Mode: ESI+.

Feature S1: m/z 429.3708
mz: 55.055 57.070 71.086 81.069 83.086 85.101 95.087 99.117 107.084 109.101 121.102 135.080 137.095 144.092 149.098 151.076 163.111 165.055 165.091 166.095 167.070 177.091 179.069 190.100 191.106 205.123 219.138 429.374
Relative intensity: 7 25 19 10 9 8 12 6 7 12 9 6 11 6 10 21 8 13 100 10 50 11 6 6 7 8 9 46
ion: [C4H7+] [C4H9+] [C5H11+] [C6H9+] [C6H11+] [C6H13+] - [C7H15+] [C8H11+] [C8H13+] [C9H13+] [C9H11O+] [C9H13O+] - - [C9H11O2+] - - [C10H13O2+] - - [C11H13O2+] - - [C12H15O2+] - [C14H19O2+] [C29H49O2+ (precursor)]
-> Composition C29H49O2+; not identified further. (p = 0.97). Elutes at 15.6 min.

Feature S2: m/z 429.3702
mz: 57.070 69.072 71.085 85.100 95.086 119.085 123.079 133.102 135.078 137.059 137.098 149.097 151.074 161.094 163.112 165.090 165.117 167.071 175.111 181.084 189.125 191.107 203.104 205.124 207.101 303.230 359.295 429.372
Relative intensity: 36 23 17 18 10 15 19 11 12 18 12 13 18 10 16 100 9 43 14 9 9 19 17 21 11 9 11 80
ion: [C4H9+] - [C5H11+] [C6H13+] [C7H11+] [C9H11+] - - - [C8H9O2+] - [C10H13O+] - - [C11H15O+] [C10H13O2+] - - [C12H15O+] - - [C12H15O2+] - - - - [C24H39O2+] [C29H49O2+ (precursor)]
-> Composition C29H49O2+; not identified further. (p = 0.98). Elutes at 15.6 min.

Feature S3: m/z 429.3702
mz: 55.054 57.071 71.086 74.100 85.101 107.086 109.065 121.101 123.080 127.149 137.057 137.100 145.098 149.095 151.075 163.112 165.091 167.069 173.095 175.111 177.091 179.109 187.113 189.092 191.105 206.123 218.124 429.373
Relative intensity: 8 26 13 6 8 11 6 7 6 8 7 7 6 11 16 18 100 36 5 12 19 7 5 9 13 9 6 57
ion: [C4H7+] [C4H9+] [C5H11+] - [C6H13+] [C8H11+] [C7H9O+] [C9H13+] [C8H11O+] [C9H19+] - - - [C10H13O+] [C9H11O2+] [C11H15O+] [C10H13O2+] - - - [C11H13O2+] - - [C12H13O2+] - - - [C29H49O2+ (precursor)]
-> Composition C29H49O2+; not identified further. (p = 0.98). Elutes at 15.6 min.

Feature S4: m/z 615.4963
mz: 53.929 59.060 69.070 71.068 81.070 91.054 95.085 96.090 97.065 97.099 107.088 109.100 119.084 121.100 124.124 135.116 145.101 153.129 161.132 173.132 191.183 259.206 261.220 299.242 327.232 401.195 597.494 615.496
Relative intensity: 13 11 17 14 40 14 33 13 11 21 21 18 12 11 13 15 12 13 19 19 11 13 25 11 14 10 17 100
ion: - - [C5H9+] - [C6H9+] [C7H7+] [C7H11+] - [C6H9O+] - - [C8H13+] - [C9H13+] - [C10H15+] [C11H13+] - [C12H17+] [C13H17+] - [C18H27O+] [C18H29O+] - [C22H31O2+] - - [C39H67O5+ (precursor)]
-> Composition C39H67O5+; not identified further. (p = 0.96). Elutes at 15.6 min.

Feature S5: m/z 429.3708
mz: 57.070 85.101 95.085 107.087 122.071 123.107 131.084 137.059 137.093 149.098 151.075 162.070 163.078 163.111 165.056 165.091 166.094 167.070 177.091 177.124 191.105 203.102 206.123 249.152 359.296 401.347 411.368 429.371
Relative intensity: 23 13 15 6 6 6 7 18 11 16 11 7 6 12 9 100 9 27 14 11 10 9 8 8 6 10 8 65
ion: [C4H9+] [C6H13+] [C7H11+] - - - - [C8H9O2+] - - [C9H11O2+] - - [C11H15O+] - [C10H13O2+] - - [C11H13O2+] - - - - - - - - [C29H49O2+ (precursor)]
-> Composition C29H49O2+; not identified further. (p = 0.98). Elutes at 15.6 min.

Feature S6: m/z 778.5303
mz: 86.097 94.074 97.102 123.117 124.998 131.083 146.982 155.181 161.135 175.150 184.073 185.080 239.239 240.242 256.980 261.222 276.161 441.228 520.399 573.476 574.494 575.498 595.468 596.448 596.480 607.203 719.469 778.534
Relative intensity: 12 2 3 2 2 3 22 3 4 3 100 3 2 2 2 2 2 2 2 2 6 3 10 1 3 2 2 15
ion: - - - - - - - - - - [C5H15NO4P+] - - - - - - - - - [C33H69NO4P+] - [C32H68O7P+] - - - - [C44H77NO8P+ (precursor)]
-> Lipid PC 36:6 (C44H76NO8P, [M+H]+); chains and positions are not fixed. (p = 0.95). Elutes at 15.8 min.

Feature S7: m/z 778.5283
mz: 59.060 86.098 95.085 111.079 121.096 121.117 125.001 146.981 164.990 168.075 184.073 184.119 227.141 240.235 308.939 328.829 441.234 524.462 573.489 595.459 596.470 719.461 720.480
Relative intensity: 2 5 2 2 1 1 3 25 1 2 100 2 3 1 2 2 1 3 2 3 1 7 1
ion: - - - - - - - [C2H5NaO4P+] - - - - - - - - - - - - - [C39H69NaO8P+] -
-> Composition C42H78NNaO8P+; not identified further. Class: Glycerophospholipids. (p = 0.97). Elutes at 15.8 min.

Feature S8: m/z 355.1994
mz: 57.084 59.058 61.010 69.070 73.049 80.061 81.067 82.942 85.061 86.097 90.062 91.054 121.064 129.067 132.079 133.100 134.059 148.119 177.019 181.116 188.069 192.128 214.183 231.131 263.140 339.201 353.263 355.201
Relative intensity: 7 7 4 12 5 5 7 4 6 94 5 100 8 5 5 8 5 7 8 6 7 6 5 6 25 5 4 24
ion: - - - [C5H9+] - - - - - [C5H12N+] - [C7H7+] [C8H9O+] - - - - - - - - - - - - - - [C21H27N2O3+ (precursor)]
-> Composition C21H27N2O3+; not identified further. (p = 0.99). Elutes at 15.9 min.

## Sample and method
Organism: Nepenthes x ventrata
Mass spectrometer: Bruker Daltonics maXis series
Preparation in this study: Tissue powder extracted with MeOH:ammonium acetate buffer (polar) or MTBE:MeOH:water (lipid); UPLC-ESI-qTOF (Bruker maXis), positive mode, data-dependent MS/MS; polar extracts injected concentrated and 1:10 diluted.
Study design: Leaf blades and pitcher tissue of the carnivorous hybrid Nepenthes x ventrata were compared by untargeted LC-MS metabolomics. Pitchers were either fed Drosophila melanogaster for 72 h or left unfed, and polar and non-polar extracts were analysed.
Treatment: untreated (no prey)
Extract: non-polar (MTBE)
Time: 0 h
Material: leaf blade
Method: diluted 1:10 injection, positive mode
Data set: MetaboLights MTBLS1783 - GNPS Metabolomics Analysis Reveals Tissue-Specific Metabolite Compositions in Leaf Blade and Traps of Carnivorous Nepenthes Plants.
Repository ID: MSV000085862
